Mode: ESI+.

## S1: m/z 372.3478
57.0704	39	C4H9+
69.0703	78	C5H9+
81.0701	63	C6H9+
83.0857	99	C6H11+
90.9768	36
95.0856	66	C7H11+
97.1014	100	C7H13+
109.1014	53	C8H13+
111.1170	43	C8H15+
319.2999	50	C22H39O+ (loss of 2 H2O + NH3)
Result: Ion formula C22H46NO3+; adduct and structure open. Estimated probability 0.99. Eluted at 5.5 min.

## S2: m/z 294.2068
57.0704	21	C4H9+
90.9768	17
158.9642	6
161.0963	31	C11H13O+
165.0550	15	C9H9O3+
175.1120	8	C12H15O+
179.1070	6	C11H15O2+
203.1074	45
221.1175	100	C13H17O3+ (loss of C4H11N)
222.1209	14
Result: Ion formula C17H28NO3+; adduct and structure open. Estimated probability 1.00. Eluted at 5.5 min.

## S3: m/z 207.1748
84.9599	29
95.0857	13	C7H11+
102.9705	4
109.1015	5	C8H13+ (loss of C6H10O)
123.0808	88	C8H11O+ (loss of C6H12)
124.0841	7
125.9866	8
137.0967	9	C9H13O+ (loss of C5H10)
143.9972	10
207.1749	100	precursor
Result: Ion formula C14H23O+; adduct and structure open. Estimated probability 0.94. Eluted at 5.5 min.

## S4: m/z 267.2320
69.0703	39	C5H9+
83.0857	41	C6H11+
85.0650	49	C5H9O+
95.0857	45	C7H11+
98.9844	50
107.0859	39	C8H11+
109.1015	100	C8H13+
123.1171	48	C9H15+
135.1172	45	C10H15+
249.2213	80	C17H29O+ (loss of H2O)
Result: Ion formula C17H31O2+; adduct and structure open. Estimated probability 0.99. Eluted at 5.5 min.

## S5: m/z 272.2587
57.0704	27	C4H9+
62.0605	100	C2H8NO+
81.0700	15	C6H9+
90.9768	75
106.0863	15	C4H12NO2+
109.1014	19	C8H13+
135.1171	15	C10H15+
230.2478	21	C14H32NO+ (loss of C2H2O)
255.2322	24	C16H31O2+ (loss of NH3)
272.2587	40	precursor
Result: N-acylethanolamine; NAE 14:0; C16H33NO2; [M+H]+. Eluted at 5.5 min.

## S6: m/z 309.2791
69.0703	18	C5H9+
81.0701	15	C6H9+
83.0857	14	C6H11+
95.0856	36	C7H11+
109.1015	100	C8H13+
121.1013	11	C9H13+
123.1171	23	C9H15+
137.1328	11	C10H17+
149.1328	19	C11H17+
151.1484	21	C11H19+
Result: Ion formula C20H37O2+; adduct and structure open. Estimated probability 1.00. Eluted at 5.5 min.

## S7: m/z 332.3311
58.0656	18	C3H8N+
81.0701	7	C6H9+
91.0543	61	C7H7+
149.0599	20
195.1274	6
219.0436	7
223.8391	7
240.2686	25	C16H34N+ (loss of C7H8)
281.7126	6
332.3314	100	precursor
Result: [M]+ of C23H42N: Benzyl-dimethyl-tetradecylammonium, CCCCCCCCCCCCCC[N+](C)(C)Cc1ccccc1, or an isomer much like it. Class: Benzene and substituted derivatives. Estimated probability 0.91. Eluted at 5.6 min.
Possible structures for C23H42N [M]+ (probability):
- Benzyl-dimethyl-tetradecylammonium, CCCCCCCCCCCCCC[N+](C)(C)Cc1ccccc1 0.91
- something else 0.09

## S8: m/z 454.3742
89.0598	100	C4H9O2+
90.0632	5
133.0863	61	C6H13O3+
134.0896	6
177.1125	17	C8H17O4+
283.1754	43	C12H27O7+
284.1787	10
Result: C23H52NO7+; most likely C23H48O7 as [M+NH4]+. No structure assigned. Class: Organooxygen compounds. Estimated probability 0.97. Eluted at 5.6 min.
Possible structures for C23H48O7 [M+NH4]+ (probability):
- CCCCCCCCCCCOCCOCCOCCOCCOCCOCCO 0.13
- CCCCCCCCCC(C)OCCOCCOCCOCCOCCOCCO (in silico) 0.11
- CCCCCCC(CCCC)OCCOCCOCCOCCOCCOCCO 0.03
- CCCCCCCCC(CC)OCCOCCOCCOCCOCCOCCO (in silico) 0.03
- something else 0.70

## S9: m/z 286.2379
69.0703	37	C5H9+
71.0859	24	C5H11+
81.0701	42	C6H9+
95.0857	45	C7H11+
109.1015	52	C8H13+
123.1171	37	C9H15+
155.1433	33	C10H19O+
223.2061	41	C15H27O+ (loss of CH5NO2)
251.2009	91	C16H27O2+ (loss of H2O + NH3)
269.2115	100	C16H29O3+ (loss of NH3)
Result: Ion formula C16H32NO3+; adduct and structure open. Estimated probability 0.99. Eluted at 5.6 min.

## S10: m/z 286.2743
69.0703	50	C5H9+
83.0858	26	C6H11+
95.0857	32	C7H11+
109.1015	100	C8H13+
123.1172	77	C9H15+
127.1122	31	C8H15O+
137.1330	46	C10H17+
191.1800	26	C14H23+ (loss of C3H13NO2)
233.2267	25	C17H29+ (loss of 2 H2O + NH3)
269.2478	57	C17H33O2+ (loss of NH3)
Result: C17H36NO2+; most likely C17H32O2 as [M+NH4]+. No structure assigned. Estimated probability 0.96. Eluted at 5.6 min.

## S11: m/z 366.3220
57.0704	28	C4H9+
71.0859	20	C5H11+
85.0650	8	C5H9O+
85.1013	18	C6H13+
89.0598	100
133.0863	32
177.1126	8
195.1233	30	C8H19O5+
349.2951	28	C19H41O5+ (loss of NH3)
350.2982	7
Result: C19H44NO5+; most likely C19H40O5 as [M+NH4]+. No structure assigned. Class: Organooxygen compounds. Estimated probability 0.99. Eluted at 5.7 min.
Possible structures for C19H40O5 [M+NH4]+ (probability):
- 2-[2-[2-(2-undecoxyethoxy)ethoxy]ethoxy]ethanol, CCCCCCCCCCCOCCOCCOCCOCCO 0.50
- 2-[2-[2-[2-(9-methyldecoxy)ethoxy]ethoxy]ethoxy]ethanol, CC(C)CCCCCCCCOCCOCCOCCOCCO 0.04
- something else 0.46

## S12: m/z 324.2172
55.0548	32	C4H7+
60.0449	30	C2H6NO+
69.0703	29	C5H9+
81.0701	57	C6H9+
83.0858	42	C6H11+
95.0857	63	C7H11+
97.1013	32	C7H13+
109.1015	100	C8H13+
149.0235	76	C8H5O3+
151.1485	30	C11H19+
Result: Ion formula C18H30NO4+; adduct and structure open. Estimated probability 0.99. Eluted at 5.8 min.
Possible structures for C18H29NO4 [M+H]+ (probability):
- 2-nitrooctadeca-6,9,12-trienoic acid, CCCCCC=CCC=CCC=CCCCC(C(=O)O)[N+](=O)[O-] 0.09
- nitro (9Z,12Z,15Z)-octadeca-9,12,15-trienoate, CCC=CCC=CCC=CCCCCCCCC(=O)O[N+](=O)[O-] 0.07
- 12-(4-nitrophenoxy)dodecan-1-ol, O=[N+]([O-])c1ccc(OCCCCCCCCCCCCO)cc1 0.05
- something else 0.79

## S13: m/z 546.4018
57.0704	19	C4H9+
71.0859	37	C5H11+
85.1014	23	C6H13+
89.0599	100
121.0651	15	C8H9O+
133.0863	64
165.0912	13	C10H13O2+
177.1124	12
247.2065	13	C17H27O+
291.2327	18	C19H31O2+
Result: C29H56NO8+; most likely C29H52O8 as [M+NH4]+. No structure assigned. Class: Phenol ethers. Estimated probability 0.97. Eluted at 5.8 min.
Possible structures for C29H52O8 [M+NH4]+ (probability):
- CCCCCCCCCc1ccc(OCCOCCOCCOCCOCCOCCOCCO)cc1 0.49
- CCCCCCC(C)(C)c1ccc(OCCOCCOCCOCCOCCOCCOCCO)cc1 0.06
- CCC(C)CCC(CC)c1ccc(OCCOCCOCCOCCOCCOCCOCCO)cc1 0.05
- CC(C)CCCCCCc1ccc(OCCOCCOCCOCCOCCOCCOCCO)cc1 0.03
- something else 0.37

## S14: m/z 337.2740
57.0704	21	C4H9+
69.0702	21	C5H9+
89.0598	17
95.0857	27	C7H11+
97.1013	17	C7H13+
109.1015	29	C8H13+
111.1170	14	C8H15+
121.1016	16	C9H13+
123.1172	18	C9H15+
337.2738	100	precursor
Result: Ion formula C21H37O3+; adduct and structure open. Estimated probability 0.99. Eluted at 5.8 min.
Possible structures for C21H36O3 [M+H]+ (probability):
- 3-hexadecyl-4-methylfuran-2,5-dione, CCCCCCCCCCCCCCCCC1=C(C)C(=O)OC1=O 0.04
- CC(C)=CC(CCC1CC(=O)OC1=O)CC(C)CC(C)CC(C)C 0.03
- Plakortone C, CCC=CC(CC)CC(C)CC1(CC)CC2(CC)OC(=O)CC2O1 0.03
- something else 0.90

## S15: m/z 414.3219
57.0704	14	C4H9+
71.0859	39	C5H11+
85.1014	26	C6H13+
89.0598	52
90.9767	15
119.0859	100	C9H11+
121.0653	41	C8H9O+
133.0864	23
165.0914	28	C10H13O2+
271.1543	64	C14H23O5+
Result: Ion formula C23H44NO5+; adduct and structure open. Estimated probability 1.00. Eluted at 5.8 min.

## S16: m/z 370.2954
57.0704	22	C4H9+
71.0859	67	C5H11+
85.1013	28	C6H13+
89.0598	53
90.9767	13
121.0651	99	C8H9O+
133.0863	33
165.0912	66	C10H13O2+
227.1280	100	C12H19O4+
228.1316	16
Result: Ion formula C21H40NO4+; adduct and structure open. Class: Phenol ethers. Estimated probability 1.00. Eluted at 5.9 min.

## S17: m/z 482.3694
64.9778	17
71.0860	13	C5H11+
87.0443	32	C4H7O2+
89.0599	87	C4H9O2+
103.0392	100	C4H7O3+
131.0709	15	C6H11O3+
133.0863	53	C6H13O3+
175.0971	15	C8H15O4+
177.1127	16	C8H17O4+
297.1546	33	C12H25O8+
Result: C24H52NO8+; most likely C24H48O8 as [M+NH4]+. No structure assigned. Class: Carboxylic acids and derivatives. Estimated probability 0.96. Eluted at 5.9 min.

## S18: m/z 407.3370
89.0599	100
90.0633	6
90.9768	10
91.8894	6
133.0864	63
149.0238	13
151.0970	6	C6H15O4+
177.1131	6
195.1233	27	C8H19O5+
239.1488	19	C10H23O6+
Result: Level 3: C22H46O6 | [M+H]+ | Laureth-5 or isomer | CCCCCCCCCCCCOCCOCCOCCOCCOCCO Chain isomers are possible. Class: Organic oxygen compounds > Organooxygen compounds. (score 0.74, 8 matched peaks). Eluted at 6.0 min.

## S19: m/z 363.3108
89.0598	100
90.0633	4
90.9768	12
107.0705	8	C4H11O3+
133.0864	42
151.0968	14	C6H15O4+
158.9643	4
177.1127	6
195.1234	49	C8H19O5+
196.1267	4
Result: C20H43O5+; most likely C20H42O5 as [M+H]+. No structure assigned. Class: Organooxygen compounds. Estimated probability 0.99. Eluted at 6.0 min.
Possible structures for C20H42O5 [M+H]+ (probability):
- 3,6,9,12-Tetraoxatetracosan-1-ol, CCCCCCCCCCCCOCCOCCOCCOCCO 0.30
- 2-[2-[2-[2-(3-methylundecoxy)ethoxy]ethoxy]ethoxy]ethanol, CCCCCCCCC(C)CCOCCOCCOCCOCCO 0.03
- 2-[2-[2-(2-dodecan-2-yloxyethoxy)ethoxy]ethoxy]ethanol, CCCCCCCCCCC(C)OCCOCCOCCOCCO 0.03
- something else 0.64

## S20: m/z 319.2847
89.0598	100
90.0632	5
107.0704	5	C4H11O3+
119.0859	5
133.0863	12
151.0968	62	C6H15O4+
152.1001	4
Result: Level 2: Triethylene Glycol Monododecyl Ether | C18H38O4 | [M+H]+ | CCCCCCCCCCCCOCCOCCOCCO Chain isomers are possible. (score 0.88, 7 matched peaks). Eluted at 6.0 min.

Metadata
Run details: blank injection
